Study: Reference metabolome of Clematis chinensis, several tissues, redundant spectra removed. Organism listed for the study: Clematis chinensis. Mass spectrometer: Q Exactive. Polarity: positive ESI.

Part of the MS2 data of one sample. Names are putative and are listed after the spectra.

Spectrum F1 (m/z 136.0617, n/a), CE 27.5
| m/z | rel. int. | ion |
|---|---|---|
| 67.030 | 1 | C3H3N2+ |
| 91.055 | 1 |  |
| 92.025 | 1 | C4H2N3+ |
| 94.040 | 4 | C4H4N3+ |
| 109.011 | 1 |  |
| 109.051 | 1 | C4H5N4+ |
| 119.035 | 11 | C5H3N4+ |
| 136.062 | 100 | C5H6N5+ precursor |
Spectrum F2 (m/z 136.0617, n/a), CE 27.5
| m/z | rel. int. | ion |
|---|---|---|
| 56.965 | 1 |  |
| 91.055 | 2 |  |
| 92.025 | 1 | C4H2N3+ |
| 94.040 | 4 | C4H4N3+ |
| 109.051 | 1 | C4H5N4+ |
| 119.035 | 11 | C5H3N4+ |
| 131.019 | 1 |  |
| 136.062 | 100 | C5H6N5+ precursor |
Spectrum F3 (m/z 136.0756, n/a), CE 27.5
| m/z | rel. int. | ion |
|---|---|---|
| 66.047 | 6 |  |
| 67.055 | 6 | C5H7+ |
| 79.055 | 22 | C6H7+ |
| 80.050 | 5 | C5H6N+ |
| 81.070 | 14 | C6H9+ |
| 91.055 | 16 | C7H7+ |
| 93.058 | 41 | C6H7N+• |
| 94.042 | 12 | C6H6O+• |
| 95.050 | 7 | C6H7O+ |
| 104.050 | 9 | C7H6N+ |
| 108.081 | 12 | C7H10N+ |
| 109.011 | 13 |  |
| 109.065 | 25 | C7H9O+ |
| 119.035 | 4 |  |
| 120.044 | 10 | C7H6NO+ |
| 121.052 | 81 | C7H7NO+• |
| 122.036 | 13 |  |
| 136.076 | 100 | C8H10NO+ precursor |
Spectrum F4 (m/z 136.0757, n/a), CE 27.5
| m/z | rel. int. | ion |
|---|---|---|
| 53.039 | 10 | C4H5+ |
| 65.039 | 8 | C5H5+ |
| 67.055 | 9 | C5H7+ |
| 77.039 | 11 | C6H5+ |
| 79.055 | 6 | C6H7+ |
| 81.070 | 9 | C6H9+ |
| 91.055 | 42 | C7H7+ |
| 93.058 | 8 |  |
| 93.070 | 23 | C7H9+ |
| 94.042 | 22 | C6H6O+• |
| 94.073 | 6 |  |
| 95.050 | 36 | C6H7O+ |
| 105.045 | 12 |  |
| 108.081 | 11 | C7H10N+ |
| 108.089 | 12 |  |
| 122.036 | 37 |  |
| 126.055 | 9 |  |
| 136.076 | 100 | C8H10NO+ precursor |
Spectrum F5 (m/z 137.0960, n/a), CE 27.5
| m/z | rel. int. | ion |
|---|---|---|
| 65.039 | 4 | C5H5+ |
| 66.047 | 10 |  |
| 67.055 | 31 | C5H7+ |
| 79.055 | 12 | C6H7+ |
| 81.070 | 17 | C6H9+ |
| 91.055 | 21 | C7H7+ |
| 93.070 | 5 | C7H9+ |
| 94.042 | 70 | C6H6O+• |
| 95.050 | 8 | C6H7O+ |
| 95.086 | 12 | C7H11+ |
| 107.049 | 28 | C7H7O+ |
| 109.065 | 4 |  |
| 109.101 | 36 | C8H13+ |
| 119.086 | 16 | C9H11+ |
| 121.065 | 10 | C8H9O+ |
| 122.036 | 97 |  |
| 122.073 | 100 | C8H10O+• |
| 137.096 | 88 | C9H13O+ precursor |
Spectrum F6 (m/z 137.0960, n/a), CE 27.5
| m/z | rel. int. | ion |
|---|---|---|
| 66.047 | 4 |  |
| 67.055 | 34 | C5H7+ |
| 79.055 | 10 | C6H7+ |
| 81.070 | 14 | C6H9+ |
| 91.055 | 18 | C7H7+ |
| 93.070 | 5 | C7H9+ |
| 94.042 | 42 | C6H6O+• |
| 95.049 | 5 | C6H7O+ |
| 95.086 | 13 | C7H11+ |
| 107.049 | 24 | C7H7O+ |
| 109.065 | 3 |  |
| 109.101 | 31 | C8H13+ |
| 119.086 | 14 | C9H11+ |
| 121.065 | 7 | C8H9O+ |
| 122.036 | 66 |  |
| 122.073 | 100 | C8H10O+• |
| 135.080 | 5 |  |
| 137.096 | 86 | C9H13O+ precursor |
Spectrum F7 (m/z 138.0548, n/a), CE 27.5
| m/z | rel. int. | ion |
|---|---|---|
| 65.039 | 1 | C5H5+ |
| 67.055 | 1 | C5H7+ |
| 78.034 | 1 |  |
| 92.050 | 5 | C6H6N+ |
| 93.058 | 1 |  |
| 94.066 | 19 | C6H8N+ |
| 96.045 | 4 | C5H6NO+ |
| 110.060 | 14 | C6H8NO+ |
| 138.055 | 100 | C7H8NO2+ precursor |
Spectrum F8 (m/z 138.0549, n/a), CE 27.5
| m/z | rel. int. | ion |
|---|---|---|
| 53.039 | 1 |  |
| 65.039 | 1 | C5H5+ |
| 67.055 | 1 | C5H7+ |
| 78.034 | 1 |  |
| 92.050 | 5 | C6H6N+ |
| 93.058 | 1 |  |
| 94.066 | 20 | C6H8N+ |
| 95.069 | 1 |  |
| 96.045 | 4 | C5H6NO+ |
| 110.060 | 16 | C6H8NO+ |
| 120.044 | 1 |  |
| 121.028 | 1 | C7H5O2+ |
| 133.034 | 1 |  |
| 138.055 | 100 | C7H8NO2+ precursor |

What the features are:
F1 (136.0617): Composition C5H6N5+; not identified further. Class: Imidazopyrimidines.
F2 (136.0617): Composition C5H6N5+; not identified further. Class: Imidazopyrimidines.
F3 (136.0756): Composition C8H10NO+; not identified further.
F4 (136.0757): Composition C8H10NO+; not identified further. Confidence 1.00.
F5 (137.0960): Likely formula C9H12O ([M+H]+, ion C9H13O+).
Possible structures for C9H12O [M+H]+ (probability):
- Mesitol, Cc1cc(C)c(O)c(C)c1 40%
- 2,4,4-trimethylcyclohexa-2,5-dien-1-one, CC1=CC(C)(C)C=CC1=O 20%
- 2,3,6-Trimethylphenol, Cc1ccc(C)c(O)c1C 6%
- 3,4,5-trimethylphenol, Cc1cc(O)cc(C)c1C 5%
- 2,3,5-trimethylphenol, Cc1cc(C)c(C)c(O)c1 4%
- none of these 25%
F6 (137.0960): Likely formula C9H12O ([M+H]+, ion C9H13O+).
Possible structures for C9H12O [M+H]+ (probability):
- Mesitol, Cc1cc(C)c(O)c(C)c1 40%
- 2,4,4-trimethylcyclohexa-2,5-dien-1-one, CC1=CC(C)(C)C=CC1=O 20%
- 2,3,6-Trimethylphenol, Cc1ccc(C)c(O)c1C 6%
- 3,4,5-trimethylphenol, Cc1cc(O)cc(C)c1C 5%
- 2,3,5-trimethylphenol, Cc1cc(C)c(C)c(O)c1 4%
- none of these 25%
F7 (138.0548): Composition C7H8NO2+; not identified further. Class: Pyridines and derivatives.
F8 (138.0549): Composition C7H8NO2+; not identified further. Class: Pyridines and derivatives. Confidence 1.00.
